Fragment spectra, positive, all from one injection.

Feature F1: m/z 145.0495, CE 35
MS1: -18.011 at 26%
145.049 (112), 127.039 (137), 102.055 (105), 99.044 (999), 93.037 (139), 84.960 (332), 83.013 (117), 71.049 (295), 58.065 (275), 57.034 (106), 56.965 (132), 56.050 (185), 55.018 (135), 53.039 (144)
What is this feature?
The ion is C6H9O4+. Estimated probability 1.00. RT 5.5 min.

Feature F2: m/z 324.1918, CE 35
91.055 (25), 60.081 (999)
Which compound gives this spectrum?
Ion formula probably C16H26N3O4+. Estimated probability 0.63. RT 5.6 min.

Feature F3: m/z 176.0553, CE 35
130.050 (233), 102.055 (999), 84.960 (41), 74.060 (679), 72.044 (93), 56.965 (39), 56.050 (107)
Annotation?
The ion is C6H10NO5+. Class: Carboxylic acids and derivatives. Estimated probability 1.00. RT 5.6 min.

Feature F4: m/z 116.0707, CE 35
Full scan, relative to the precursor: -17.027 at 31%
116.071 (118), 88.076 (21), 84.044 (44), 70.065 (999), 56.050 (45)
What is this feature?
The ion is C5H10NO2+. Class: Carboxylic acids and derivatives. Estimated probability 1.00. RT 5.6 min.

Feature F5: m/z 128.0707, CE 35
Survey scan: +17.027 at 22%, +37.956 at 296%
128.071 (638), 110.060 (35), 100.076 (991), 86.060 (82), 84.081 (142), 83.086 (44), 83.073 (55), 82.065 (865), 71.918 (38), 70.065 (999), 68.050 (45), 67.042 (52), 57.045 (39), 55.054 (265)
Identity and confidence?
The ion is C6H10NO2+. Estimated probability 0.99. RT 5.6 min.

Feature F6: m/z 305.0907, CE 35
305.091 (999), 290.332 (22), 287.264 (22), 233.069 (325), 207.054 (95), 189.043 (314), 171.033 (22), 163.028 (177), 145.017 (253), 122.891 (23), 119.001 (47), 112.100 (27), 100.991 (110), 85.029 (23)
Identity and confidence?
Not annotated. RT 5.6 min.

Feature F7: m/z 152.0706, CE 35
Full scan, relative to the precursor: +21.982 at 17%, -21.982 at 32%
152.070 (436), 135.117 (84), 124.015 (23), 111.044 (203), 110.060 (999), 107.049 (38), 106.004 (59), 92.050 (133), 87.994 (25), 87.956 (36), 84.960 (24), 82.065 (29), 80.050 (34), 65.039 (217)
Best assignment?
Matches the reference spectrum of Acetaminophen. Formula C8H9NO2, ion [M+H]+, structure CC(=O)Nc1ccc(O)cc1. Could also be 3-Acetamidophenol (CC(=O)Nc1cccc(O)c1). Class: Phenols. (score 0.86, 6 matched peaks). RT 5.6 min.

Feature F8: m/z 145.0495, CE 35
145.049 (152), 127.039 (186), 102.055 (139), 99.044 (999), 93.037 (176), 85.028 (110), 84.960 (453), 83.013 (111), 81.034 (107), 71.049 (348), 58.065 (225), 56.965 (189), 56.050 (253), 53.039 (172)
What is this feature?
The ion is C6H9O4+. Estimated probability 1.00. RT 5.6 min.

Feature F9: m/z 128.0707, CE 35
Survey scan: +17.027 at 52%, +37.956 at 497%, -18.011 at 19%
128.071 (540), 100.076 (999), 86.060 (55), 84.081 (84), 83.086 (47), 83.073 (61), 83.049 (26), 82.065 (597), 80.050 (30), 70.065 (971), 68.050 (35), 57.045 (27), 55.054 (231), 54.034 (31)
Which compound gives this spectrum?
The ion is C6H10NO2+. Estimated probability 0.99. RT 5.6 min.

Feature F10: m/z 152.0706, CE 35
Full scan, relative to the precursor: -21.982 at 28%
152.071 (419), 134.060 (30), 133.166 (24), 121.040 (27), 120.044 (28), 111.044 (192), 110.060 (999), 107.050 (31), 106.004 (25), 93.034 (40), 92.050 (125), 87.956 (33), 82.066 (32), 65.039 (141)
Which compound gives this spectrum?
Putatively Acetaminophen (C8H9NO2, [M+H]+): CC(=O)Nc1ccc(O)cc1 Ambiguous: 2-Acetamidophenol (CC(=O)Nc1ccccc1O) fits too. Belongs to Benzenoids / Phenols. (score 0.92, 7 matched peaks). RT 5.6 min.

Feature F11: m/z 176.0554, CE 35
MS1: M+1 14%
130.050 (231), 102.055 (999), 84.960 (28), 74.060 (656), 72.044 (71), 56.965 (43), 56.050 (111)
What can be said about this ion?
The ion is C6H10NO5+. Class: Carboxylic acids and derivatives. Estimated probability 1.00. RT 5.6 min.

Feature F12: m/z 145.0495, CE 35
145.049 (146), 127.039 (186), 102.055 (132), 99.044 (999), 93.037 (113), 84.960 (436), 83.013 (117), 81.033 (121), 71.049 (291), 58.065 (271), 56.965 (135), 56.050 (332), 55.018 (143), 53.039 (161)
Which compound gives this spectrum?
The ion is C6H9O4+. Estimated probability 1.00. RT 5.6 min.

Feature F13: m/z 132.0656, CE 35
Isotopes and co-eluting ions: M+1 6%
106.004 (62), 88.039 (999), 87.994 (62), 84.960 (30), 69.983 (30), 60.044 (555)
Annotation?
The ion is C5H10NO3+. May be an in-source fragment. Estimated probability 0.99. RT 5.6 min.

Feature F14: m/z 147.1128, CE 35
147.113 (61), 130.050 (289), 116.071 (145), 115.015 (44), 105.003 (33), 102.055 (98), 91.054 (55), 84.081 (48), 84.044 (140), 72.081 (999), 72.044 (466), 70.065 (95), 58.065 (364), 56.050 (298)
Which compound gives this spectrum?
The ion is C6H15N2O2+. Estimated probability 1.00. RT 5.7 min.

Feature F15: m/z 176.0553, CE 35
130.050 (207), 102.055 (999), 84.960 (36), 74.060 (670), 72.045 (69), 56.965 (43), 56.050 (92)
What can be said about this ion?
The ion is C6H10NO5+. Class: Carboxylic acids and derivatives. Estimated probability 1.00. RT 5.7 min.

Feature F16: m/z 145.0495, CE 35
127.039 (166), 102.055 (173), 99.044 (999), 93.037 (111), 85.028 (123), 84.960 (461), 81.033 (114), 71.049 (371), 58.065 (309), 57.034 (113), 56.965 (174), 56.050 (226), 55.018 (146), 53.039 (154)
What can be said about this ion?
The ion is C6H9O4+. Estimated probability 1.00. RT 5.7 min.

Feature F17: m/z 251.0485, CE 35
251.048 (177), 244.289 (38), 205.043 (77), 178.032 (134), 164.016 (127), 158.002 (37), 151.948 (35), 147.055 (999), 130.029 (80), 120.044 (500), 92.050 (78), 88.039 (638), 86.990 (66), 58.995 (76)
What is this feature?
Ion C11H11N2O3S+, likely [M+H]+ of C11H10N2O3S; structure open. Estimated probability 0.99. RT 5.7 min.
Structure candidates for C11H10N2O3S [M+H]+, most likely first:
- O=C(O)C1CSC2(N1)C(=O)Nc1ccccc12 (0.26)
- O=C(O)C1CSC2Nc3ccccc3C(=O)N21 (in silico) (0.09)
- other (0.65)

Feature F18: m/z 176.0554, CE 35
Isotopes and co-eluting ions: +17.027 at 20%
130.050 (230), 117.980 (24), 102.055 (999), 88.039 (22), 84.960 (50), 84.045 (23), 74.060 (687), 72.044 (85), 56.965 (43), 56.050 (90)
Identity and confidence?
The ion is C6H10NO5+. Class: Carboxylic acids and derivatives. Estimated probability 1.00. RT 5.7 min.

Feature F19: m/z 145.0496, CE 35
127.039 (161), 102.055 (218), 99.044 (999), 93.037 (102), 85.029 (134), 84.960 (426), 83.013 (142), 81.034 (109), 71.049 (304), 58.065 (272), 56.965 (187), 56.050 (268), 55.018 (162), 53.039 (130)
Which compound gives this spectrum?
The ion is C6H9O4+. Estimated probability 1.00. RT 5.7 min.

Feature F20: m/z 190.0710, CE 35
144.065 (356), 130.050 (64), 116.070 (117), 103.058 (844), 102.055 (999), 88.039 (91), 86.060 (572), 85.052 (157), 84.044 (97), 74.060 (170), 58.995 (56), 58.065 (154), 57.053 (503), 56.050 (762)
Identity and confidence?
The ion is C7H12NO5+. Estimated probability 0.99. RT 5.8 min.

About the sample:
MS platform: Thermo Orbitrap ID-X tribrid
Run type: pooled QC
Sample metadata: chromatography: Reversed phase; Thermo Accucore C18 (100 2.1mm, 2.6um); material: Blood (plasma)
Title: Metabolomics of COVID patients
